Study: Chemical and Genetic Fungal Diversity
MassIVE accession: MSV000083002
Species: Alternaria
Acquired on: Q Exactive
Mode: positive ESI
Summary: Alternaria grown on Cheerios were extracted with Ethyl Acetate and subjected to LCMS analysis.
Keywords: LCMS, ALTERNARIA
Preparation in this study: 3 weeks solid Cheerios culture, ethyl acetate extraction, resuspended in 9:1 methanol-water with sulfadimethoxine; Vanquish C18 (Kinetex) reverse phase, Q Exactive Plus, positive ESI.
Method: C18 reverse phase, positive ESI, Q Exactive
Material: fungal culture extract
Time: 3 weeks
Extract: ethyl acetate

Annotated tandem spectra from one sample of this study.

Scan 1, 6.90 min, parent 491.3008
above 70% of base peak: 69.0700 [C5H9+],473.2856. 30-70%: 83.0856 [C6H11+],147.1169 [C11H15+],269.1020 [C13H17O6+],394.0711,450.1344,491.2937. 10-30%: 57.0702 [C4H9+],81.0699 [C6H9+],93.0699 [C7H9+],95.0492 [C6H7O+],95.0856 [C7H11+],107.0855 [C8H11+],109.1013 [C8H13+],119.0856 [C9H11+],121.1013,123.1169 [C9H15+],133.1013 [C10H13+],137.0599 [C8H9O2+],145.1013 [C11H13+],149.1324 [C11H17+],251.0914 [C13H15O5+],271.2059 [C19H27O+],299.2009 [C20H27O2+],331.2268 [C21H31O3+],393.0691,455.2799 [C28H39O5+ (loss of 2 H2O)].
-> Ion formula C28H43O7+; adduct and structure open.

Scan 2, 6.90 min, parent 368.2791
above 70% of base peak: 106.0499 [C3H8NO3+]. 10-30%: 60.0447 [C2H6NO+],81.0699 [C6H9+],88.0393 [C3H6NO2+],95.0856 [C7H11+]. below 10%: 67.0544 [C5H7+],109.1013 [C8H13+].
-> Ion formula C21H38NO4+; adduct and structure open. Class: Carboxylic acids and derivatives.

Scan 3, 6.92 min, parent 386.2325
above 70% of base peak: 187.1483 [C14H19+]. 30-70%: 196.0970 [C10H14NO3+],386.2311 [C23H32NO4+ (precursor)]. 10-30%: 60.0447,81.0700 [C6H9+],84.0444 [C4H6NO+],95.0856 [C7H11+],105.0700 [C8H9+],107.0856 [C8H11+],120.0575,131.0857 [C10H11+],145.1013 [C11H13+],178.0864 [C10H12NO2+],188.0555,188.1517,214.1074,368.2208. below 10%: 79.0543 [C6H7+],93.0699 [C7H9+],119.0856 [C9H11+],123.1169,133.1012 [C10H13+],135.1169,147.1169 [C11H15+],149.1327 [C11H17+],152.0343 [C7H6NO3+],159.1170 [C12H15+],215.1795.
-> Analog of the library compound (CC=CC=CC1C=CC2CC(C)CCC2C1(C)C(=O)c1c(O)[nH]c(C(C)O)c1O); mass difference -14.0157, -CH2. Likely C23H31NO4, observed as [M+H]+. Treat the relationship as a lead only.

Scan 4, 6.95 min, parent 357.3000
above 70% of base peak: 81.0699 [C6H9+],95.0856 [C7H11+],121.1012,135.1169 [C10H15+],247.2421 [C18H31+],265.2527 [C18H33O+ (loss of C3H8O3)],339.2893 [C21H39O3+ (loss of H2O)]. 30-70%: 57.0702 [C4H9+],62.0603,67.0544 [C5H7+],69.0700 [C5H9+],83.0856 [C6H11+],97.1012 [C7H13+],107.0856 [C8H11+],109.1013 [C8H13+],149.1326 [C11H17+]. 10-30%: 55.0546 [C4H7+],71.0856 [C5H11+],85.1012 [C6H13+],93.0699 [C7H9+],97.0649 [C6H9O+],102.0550,111.0806 [C7H11O+],111.1168 [C8H15+],123.1169 [C9H15+],151.1483 [C11H19+],163.1482 [C12H19+],172.0606.
-> C21H40O4, seen as [M+H]+: MG 18:1. (monoacylglycerol)

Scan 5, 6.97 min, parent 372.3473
above 70% of base peak: 60.0447 [C2H6NO+]. 30-70%: 116.1071 [C6H14NO+],282.2792 [C18H36NO+ (loss of C4H10O2)],300.2899 [C18H38NO2+ (loss of C4H8O)],372.3470 [C22H46NO3+ (precursor)]. 10-30%: 57.0703 [C4H9+],81.0700 [C6H9+],95.0856 [C7H11+],129.0547 [C6H9O3+],147.0653,196.0970,283.2611. below 10%: 69.0700 [C5H9+],71.0857 [C5H11+],83.0857 [C6H11+],84.0446 [C4H6NO+],97.1012 [C7H13+],101.0598 [C5H9O2+],107.0856 [C8H11+],109.1013 [C8H13+],111.0442 [C6H7O2+],121.1013,161.1323 [C12H17+],178.0863,229.1951,270.2798 [C17H36NO+],301.2935,354.1687.
-> Likely formula C22H45NO3 ([M+H]+, ion C22H46NO3+).

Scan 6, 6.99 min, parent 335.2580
above 70% of base peak: 233.1901 [C16H25O+]. 30-70%: 125.0962 [C8H13O+]. 10-30%: 95.0856 [C7H11+],97.1012 [C7H13+],107.0856 [C8H11+],109.1013 [C8H13+],119.0856 [C9H11+],121.1012,135.1169 [C10H15+],145.1012 [C11H13+],159.1170 [C12H15+],163.1118 [C11H15O+],173.1326 [C13H17+],177.1276 [C12H17O+],179.1431 [C12H19O+],191.1432 [C13H19O+],201.1275,215.1794 [C16H23+],219.2108 [C16H27+],299.2369 [C21H31O+ (loss of 2 H2O)],317.2475 [C21H33O2+ (loss of H2O)],335.2581 [C21H35O3+ (precursor)]. below 10%: 69.0700 [C5H9+],133.1013 [C10H13+],147.1169 [C11H15+],149.1326 [C11H17+],175.1482 [C13H19+],234.1935.
-> Ion formula C21H35O3+; adduct and structure open.

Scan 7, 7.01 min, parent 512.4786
above 70% of base peak: 170.1540 [C10H20NO+],512.4787 [C30H62N3O3+ (precursor)]. below 10%: 113.0961 [C7H13O+],171.1574,326.3052 [C20H40NO2+].
-> Best ion formula, uncertain: C30H62N3O3+.

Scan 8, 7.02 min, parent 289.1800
above 70% of base peak: 139.0391 [C7H7O3+],289.1799 [C18H25O3+ (precursor)]. 30-70%: 135.1169 [C10H15+],179.0703 [C10H11O3+]. 10-30%: 79.0543 [C6H7+],83.0492 [C5H7O+],93.0699 [C7H9+],107.0856 [C8H11+],123.0805 [C8H11O+],151.0754 [C9H11O2+],155.0703 [C8H11O3+],167.0703 [C9H11O3+],221.1172 [C13H17O3+ (loss of C5H8)]. below 10%: 67.0544 [C5H7+],69.0700 [C5H9+],81.0700 [C6H9+],91.0542 [C7H7+],95.0856 [C7H11+],119.0493 [C8H7O+],125.0598 [C7H9O2+],141.0546 [C7H9O3+],149.1326 [C11H17+],159.1167 [C12H15+],180.0777,193.0862 [C11H13O3+ (loss of C7H12)],195.1016 [C11H15O3+ (loss of C7H10)],207.1016 [C12H15O3+ (loss of C6H10)],235.1323 [C14H19O3+ (loss of C4H6)].
-> Ion formula C18H25O3+; adduct and structure open.

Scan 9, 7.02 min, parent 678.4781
above 70% of base peak: 89.0597 [C4H9O2+]. 30-70%: 71.0856 [C5H11+],133.0860 [C6H13O3+]. 10-30%: 57.0702 [C4H9+],85.1012 [C6H13+],87.0441 [C4H7O2+],121.0649 [C8H9O+],177.1123 [C8H17O4+],247.2058 [C17H27O+],291.2319 [C19H31O2+]. below 10%: 130.0864,131.0704 [C6H11O3+],147.0805 [C10H11O+],149.0962 [C10H13O+],165.0911 [C10H13O2+],175.0969 [C8H15O4+],335.2580 [C21H35O3+],661.4520 [C35H65O11+ (loss of NH3)],678.4818 [C35H68NO11+ (precursor)].
-> Ion formula C35H68NO11+; adduct and structure open.

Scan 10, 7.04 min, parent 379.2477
above 70% of base peak: 203.1796 [C15H23+]. 30-70%: 109.1013 [C8H13+],147.1170 [C11H15+]. 10-30%: 69.0700 [C5H9+],81.0700 [C6H9+],93.0700 [C7H9+],95.0856 [C7H11+],105.0699 [C8H9+],107.0856 [C8H11+],119.0856 [C9H11+],121.1013,123.0441 [C7H7O2+],125.0598 [C7H9O2+],133.1012 [C10H13+],135.1170 [C10H15+],145.1012 [C11H13+],159.1170 [C12H15+],161.1326 [C12H17+],187.1483 [C14H19+],189.1640 [C14H21+],201.1639 [C15H21+],217.1951 [C16H25+],229.1949 [C17H25+],240.9670,311.2005 [C21H27O2+ (loss of CH8O3)],343.2268 [C22H31O3+ (loss of 2 H2O)],361.2375 [C22H33O4+ (loss of H2O)],379.2479 [C22H35O5+ (precursor)].
-> Likely formula C22H34O5 ([M+H]+, ion C22H35O5+). Class: Prenol lipids.

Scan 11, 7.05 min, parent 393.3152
above 70% of base peak: 69.0700 [C5H9+],393.3150 [C28H41O+ (precursor)]. 30-70%: 83.0855 [C6H11+],249.1639 [C19H21+],375.3039 [C28H39+ (loss of H2O)]. 10-30%: 57.0702 [C4H9+],81.0700 [C6H9+],95.0856 [C7H11+],109.1013 [C8H13+],149.0233,157.1012 [C12H13+],175.1118 [C12H15O+],209.1325 [C16H17+],250.1704,251.1793 [C19H23+],267.1745 [C19H23O+],291.2107 [C22H27+],343.2266,352.1649,353.1622,376.3073. below 10%: 125.1326 [C9H17+],195.1167 [C15H15+],203.1794 [C15H23+],211.1482 [C16H19+],223.1484 [C17H19+],235.1485 [C18H19+],305.2262 [C23H29+ (loss of C5H12O)].
-> Ion formula C28H41O+; adduct and structure open.

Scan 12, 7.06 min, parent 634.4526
above 70% of base peak: 89.0598 [C4H9O2+]. 30-70%: 71.0857 [C5H11+],133.0860 [C6H13O3+],291.2320 [C19H31O2+]. 10-30%: 57.0702 [C4H9+],85.1012 [C6H13+],87.0441 [C4H7O2+],121.0649 [C8H9O+],165.0911 [C10H13O2+],177.1123 [C8H17O4+],247.2058 [C17H27O+],617.4258 [C33H61O10+ (loss of NH3)]. below 10%: 130.0864,131.0704 [C6H11O3+],147.0805 [C10H11O+],149.0962 [C10H13O+],175.0970 [C8H15O4+],209.1172 [C12H17O3+],221.1382 [C10H21O5+],335.2581 [C21H35O3+],491.2850 [C24H43O10+],634.4529 [C33H64NO10+ (precursor)].
-> Level 2: Nonoxynol-9 | C33H60O10 | [M+NH4]+ | CCCCCCCCCc1ccc(OCCOCCOCCOCCOCCOCCOCCOCCOCCO)cc1. Belongs to Phenol ethers.

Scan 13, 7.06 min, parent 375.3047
above 70% of base peak: 375.3039 [C28H39+ (precursor)]. 30-70%: 69.0700 [C5H9+]. 10-30%: 83.0856 [C6H11+],249.1639 [C19H21+],250.1710 [C19H22+•],251.1791 [C19H23+]. below 10%: 55.0546 [C4H7+],57.0702 [C4H9+],81.0700 [C6H9+],95.0856 [C7H11+],109.1012 [C8H13+],125.1326 [C9H17+],157.1012 [C12H13+],159.1169 [C12H15+],183.1172 [C14H15+],195.1169 [C15H15+],197.1326 [C15H17+],207.1170 [C16H15+],209.1326 [C16H17+],211.1481 [C16H19+],221.1329 [C17H17+],223.1482 [C17H19+],234.1401,235.1482 [C18H19+],252.1826,291.2111 [C22H27+ (loss of C6H12)],305.2264 [C23H29+ (loss of C5H10)],335.1894.
-> Ion formula C28H39+; adduct and structure open.

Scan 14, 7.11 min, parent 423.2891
above 70% of base peak: 423.2894 [C28H39O3+ (precursor)]. 10-30%: 267.1382 [C18H19O2+],281.1535 [C19H21O2+]. below 10%: 55.0546 [C4H7+],69.0700 [C5H9+],71.0492 [C4H7O+],71.0856 [C5H11+],81.0700 [C6H9+],83.0856 [C6H11+],85.0648 [C5H9O+],93.0699 [C7H9+],95.0856 [C7H11+],97.1013 [C7H13+],107.0855 [C8H11+],109.1012 [C8H13+],121.1012,123.1169 [C9H15+],137.1326 [C10H17+],163.1483 [C12H19+],173.0962 [C12H13O+],237.1275 [C17H17O+],241.1224 [C16H17O2+],268.1414,282.1611 [C19H22O2+•],283.1659,309.1853 [C21H25O2+],378.2098,405.2793 [C28H37O2+ (loss of H2O)].
-> Best ion formula, uncertain: C28H39O3+.

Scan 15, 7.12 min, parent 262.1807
above 70% of base peak: 262.1803 [C16H24NO2+ (precursor)]. 10-30%: 67.0544 [C5H7+],81.0699 [C6H9+],95.0856 [C7H11+],109.1012 [C8H13+]. below 10%: 69.0700 [C5H9+],79.0543 [C6H7+],83.0855 [C6H11+],93.0700 [C7H9+],95.0492 [C6H7O+],107.0856 [C8H11+],119.0856 [C9H11+],121.1012,123.0441 [C7H7O2+],123.1168 [C9H15+],124.0393 [C6H6NO2+],133.1013 [C10H13+],135.1169 [C10H15+],138.0551 [C7H8NO2+],147.1169 [C11H15+],149.1325 [C11H17+],161.1325 [C12H17+],163.1481 [C12H19+ (loss of C4H5NO2)],166.0862 [C9H12NO2+ (loss of C7H12)],203.1432 [C14H19O+ (loss of C2H5NO)],213.1275 [C15H17O+ (loss of CH7NO)],231.1380 [C15H19O2+ (loss of CH5N)],245.2264.
-> Ion formula C16H24NO2+; adduct and structure open.

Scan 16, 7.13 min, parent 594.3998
above 70% of base peak: 135.0805 [C9H11O+],309.2061 [C18H29O4+]. 30-70%: 173.0963 [C12H13O+]. 10-30%: 253.1435 [C14H21O4+],310.2096. below 10%: 101.0598 [C5H9O2+],101.0962 [C6H13O+],119.0704 [C5H11O3+],136.0840,175.1119 [C12H15O+],175.1330 [C9H19O3+],191.1068 [C12H15O2+],235.1328 [C14H19O3+].
-> Likely formula C33H52O8 ([M+NH4]+, ion C33H56NO8+). Class: Benzene and substituted derivatives.
Possible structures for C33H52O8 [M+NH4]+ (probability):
CCCCOCCOCC(O)COc1ccc(C(C)(C)c2ccc(OCC(O)COCCOCCCC)cc2)cc1 (in silico), p=21%
none of these, p=79%

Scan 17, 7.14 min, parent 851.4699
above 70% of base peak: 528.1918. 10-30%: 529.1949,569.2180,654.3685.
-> No confident match or formula.

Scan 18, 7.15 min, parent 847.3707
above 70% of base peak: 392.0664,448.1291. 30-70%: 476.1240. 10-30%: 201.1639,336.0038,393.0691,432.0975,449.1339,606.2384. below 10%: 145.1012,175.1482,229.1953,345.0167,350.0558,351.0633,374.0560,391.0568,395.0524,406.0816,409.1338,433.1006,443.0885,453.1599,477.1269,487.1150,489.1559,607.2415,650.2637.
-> No confident match or formula.

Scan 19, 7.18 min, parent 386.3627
above 70% of base peak: 60.0447 [C2H6NO+]. 30-70%: 130.1228 [C7H16NO+],282.2792 [C18H36NO+],300.2897 [C18H38NO2+ (loss of C5H10O)],386.3628 [C23H48NO3+ (precursor)]. 10-30%: 74.0601 [C3H8NO+]. below 10%: 71.0856 [C5H11+],81.0700 [C6H9+],95.0855 [C7H11+],270.2792 [C17H36NO+],283.2828,301.2932,368.3520 [C23H46NO2+ (loss of H2O)].
-> Ion formula C23H48NO3+; adduct and structure open.

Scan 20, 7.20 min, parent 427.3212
above 70% of base peak: 69.0700 [C5H9+]. 30-70%: 57.0702 [C4H9+],81.0699 [C6H9+],83.0856 [C6H11+],95.0856 [C7H11+],97.0648,107.0856 [C8H11+],109.1013 [C8H13+],133.1013 [C10H13+],147.1170 [C11H15+],267.1744 [C19H23O+],269.1903 [C19H25O+],324.3260,391.3032,409.3106 [C28H41O2+ (loss of H2O)],427.3257 [C28H43O3+ (precursor)]. 10-30%: 93.0700 [C7H9+],105.0701 [C8H9+],121.1012,135.1170 [C10H15+],145.1012 [C11H13+],159.1168 [C12H15+],161.1325 [C12H17+],173.0962 [C12H13O+],173.1324 [C13H17+],245.1537,285.1852,409.2709.
-> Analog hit: Ergosterol peroxide | CC(C)C(C)C=CC(C)C1CCC2C1(C)CCC1C23C=CC2(CC(O)CCC12C)OO3 | [M+H]+ | delta -2.0157 | -H2. That gives C28H42O3 ([M+H]+). The scaffold is a hypothesis.
